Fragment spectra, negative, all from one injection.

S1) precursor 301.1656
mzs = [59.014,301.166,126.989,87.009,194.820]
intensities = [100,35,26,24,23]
annotation = ["C2H3O2-","C15H25O6- (precursor)","","C3H3O3-",""]
Assignment: The ion is C15H25O6-. Observed at 18.7 min. Collision energy 30.

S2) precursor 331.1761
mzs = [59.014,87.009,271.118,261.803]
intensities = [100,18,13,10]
annotation = ["C2H3O2-","C3H3O3-","C13H19O6- (loss of C3H8O)",""]
Assignment: The ion is C16H27O7-. Observed at 18.7 min. Collision energy 30.

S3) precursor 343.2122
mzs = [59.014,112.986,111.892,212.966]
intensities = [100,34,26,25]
annotation = ["C2H3O2-","","",""]
Assignment: The ion is C18H31O6-. Observed at 18.7 min. Collision energy 30.

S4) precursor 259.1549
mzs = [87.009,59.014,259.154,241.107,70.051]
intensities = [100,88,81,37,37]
annotation = ["C3H3O3-","C2H3O2-","C13H23O5- (precursor)","",""]
Assignment: The ion is C13H23O5-. Observed at 18.7 min. Collision energy 30.

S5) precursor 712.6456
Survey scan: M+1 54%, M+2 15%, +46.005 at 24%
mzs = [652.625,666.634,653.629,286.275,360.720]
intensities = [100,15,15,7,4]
annotation = ["C41H82NO4- (loss of C2H4O2)","","","C17H36NO2-",""]
Assignment: C43H86NO6-; most likely C41H83NO4 as [M+CH3COO]-. No structure assigned. Likely class: Sphingolipids. Observed at 18.7 min. Collision energy 30.

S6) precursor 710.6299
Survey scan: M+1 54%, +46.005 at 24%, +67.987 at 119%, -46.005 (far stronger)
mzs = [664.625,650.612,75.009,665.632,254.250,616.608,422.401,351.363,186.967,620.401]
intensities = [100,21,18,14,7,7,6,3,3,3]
annotation = ["C42H82NO4- (loss of CH2O2)","","C2H3O3-","","","","C27H52NO2-","","",""]
Assignment: The ion is C43H84NO6-. Observed at 18.7 min. Collision energy 30.

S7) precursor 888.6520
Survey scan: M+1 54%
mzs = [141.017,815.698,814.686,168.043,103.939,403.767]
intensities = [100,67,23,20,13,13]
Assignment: Unknown. Observed at 18.8 min. Collision energy 30.

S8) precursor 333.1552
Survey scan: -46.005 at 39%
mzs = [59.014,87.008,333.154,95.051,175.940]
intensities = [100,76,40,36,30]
annotation = ["C2H3O2-","C3H3O3-","C15H25O8- (precursor)","C6H7O-",""]
Assignment: The ion is C15H25O8-. Observed at 18.8 min. Collision energy 30.

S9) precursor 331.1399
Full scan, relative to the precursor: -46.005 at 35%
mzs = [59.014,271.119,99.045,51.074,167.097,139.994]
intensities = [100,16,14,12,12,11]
annotation = ["C2H3O2-","C13H19O6- (loss of C2H4O2)","C5H7O2-","","",""]
Assignment: The ion is C15H23O8-. Observed at 18.8 min. Collision energy 30.

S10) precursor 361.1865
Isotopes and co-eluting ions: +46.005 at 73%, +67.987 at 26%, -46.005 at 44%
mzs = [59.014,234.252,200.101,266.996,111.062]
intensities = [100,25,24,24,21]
annotation = ["C2H3O2-","","","",""]
Assignment: The ion is C17H29O8-. Observed at 18.8 min. Collision energy 30.

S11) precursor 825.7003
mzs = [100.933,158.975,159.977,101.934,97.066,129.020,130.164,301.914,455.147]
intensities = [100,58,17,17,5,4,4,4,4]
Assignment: No annotation. Observed at 18.8 min. Collision energy 30.

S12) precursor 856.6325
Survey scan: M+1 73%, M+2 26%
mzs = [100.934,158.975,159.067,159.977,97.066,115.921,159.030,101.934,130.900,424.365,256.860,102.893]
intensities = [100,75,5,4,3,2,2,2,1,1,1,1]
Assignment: Unknown. Observed at 18.8 min. Collision energy 30.

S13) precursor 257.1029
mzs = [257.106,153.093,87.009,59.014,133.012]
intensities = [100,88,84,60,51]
annotation = ["C12H17O6- (precursor)","C9H13O2-","C3H3O3-","C2H3O2-",""]
Assignment: The ion is C12H17O6-. Observed at 18.8 min. Collision energy 30.

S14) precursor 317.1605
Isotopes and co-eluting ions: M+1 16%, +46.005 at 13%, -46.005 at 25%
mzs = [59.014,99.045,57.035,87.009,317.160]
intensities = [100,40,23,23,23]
annotation = ["C2H3O2-","C5H7O2-","C3H5O-","C3H3O3-","C15H25O7- (precursor)"]
Assignment: The ion is C15H25O7-. Observed at 18.8 min. Collision energy 30.

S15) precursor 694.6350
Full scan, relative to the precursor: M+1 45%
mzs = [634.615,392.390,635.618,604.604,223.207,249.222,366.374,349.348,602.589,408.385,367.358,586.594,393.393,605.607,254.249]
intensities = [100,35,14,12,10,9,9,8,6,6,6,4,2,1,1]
annotation = ["C41H80NO3- (loss of C2H4O2)","C26H50NO-","","C40H78NO2- (loss of C3H6O3)","C15H27O-","C17H29O-","C24H48NO-","","","","C24H47O2-","C40H76NO-","","",""]
Assignment: Tentative: Cer 41:1;O2 (C41H81NO3, [M+CH3COO]-). Belongs to ceramide. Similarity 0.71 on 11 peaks. Observed at 18.8 min. Collision energy 30.

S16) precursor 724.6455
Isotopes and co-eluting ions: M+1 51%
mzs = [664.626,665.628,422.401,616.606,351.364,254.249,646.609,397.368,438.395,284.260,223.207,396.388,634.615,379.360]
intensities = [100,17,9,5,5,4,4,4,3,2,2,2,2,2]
annotation = ["C42H82NO4- (loss of C2H4O2)","","C27H52NO2-","","C24H47O-","","","","","","","","",""]
Assignment: The ion is C44H86NO6-. Likely class: Sphingolipids. Observed at 18.8 min. Collision energy 30.

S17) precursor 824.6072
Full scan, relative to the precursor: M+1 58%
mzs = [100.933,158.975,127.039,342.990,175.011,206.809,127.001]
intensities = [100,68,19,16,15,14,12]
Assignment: Unassigned. Observed at 18.8 min. Collision energy 30.

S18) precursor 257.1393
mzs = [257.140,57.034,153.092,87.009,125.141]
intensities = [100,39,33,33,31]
annotation = ["C13H21O5- (precursor)","C3H5O-","C9H13O2-","C3H3O3-",""]
Assignment: The ion is C13H21O5-. Observed at 18.8 min. Collision energy 30.

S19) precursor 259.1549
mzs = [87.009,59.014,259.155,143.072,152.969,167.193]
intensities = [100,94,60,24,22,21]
annotation = ["C3H3O3-","C2H3O2-","C13H23O5- (precursor)","C7H11O3-","",""]
Assignment: The ion is C13H23O5-. Observed at 18.8 min. Collision energy 30.

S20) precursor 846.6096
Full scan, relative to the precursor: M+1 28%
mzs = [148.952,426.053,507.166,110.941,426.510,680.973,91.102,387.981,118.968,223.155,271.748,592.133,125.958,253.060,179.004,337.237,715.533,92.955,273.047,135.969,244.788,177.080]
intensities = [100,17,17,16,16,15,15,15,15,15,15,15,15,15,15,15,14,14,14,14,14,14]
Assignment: Unassigned. Observed at 18.8 min. Collision energy 30.

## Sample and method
Species: Caenorhabditis elegans
Instrument: Thermo Orbitrap ID-X Tribrid
Study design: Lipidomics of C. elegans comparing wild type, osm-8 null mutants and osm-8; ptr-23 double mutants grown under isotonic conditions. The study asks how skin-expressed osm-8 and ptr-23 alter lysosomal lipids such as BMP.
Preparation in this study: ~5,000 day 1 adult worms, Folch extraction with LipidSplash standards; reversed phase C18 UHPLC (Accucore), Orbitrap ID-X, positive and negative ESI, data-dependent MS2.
Sample: medium: NGM plates with OP50, 51 mM NaCl; material: whole worms (day 1 adults); genotype: wild type; time: day 1 adult; method: negative mode lipidomics, C18
Dataset: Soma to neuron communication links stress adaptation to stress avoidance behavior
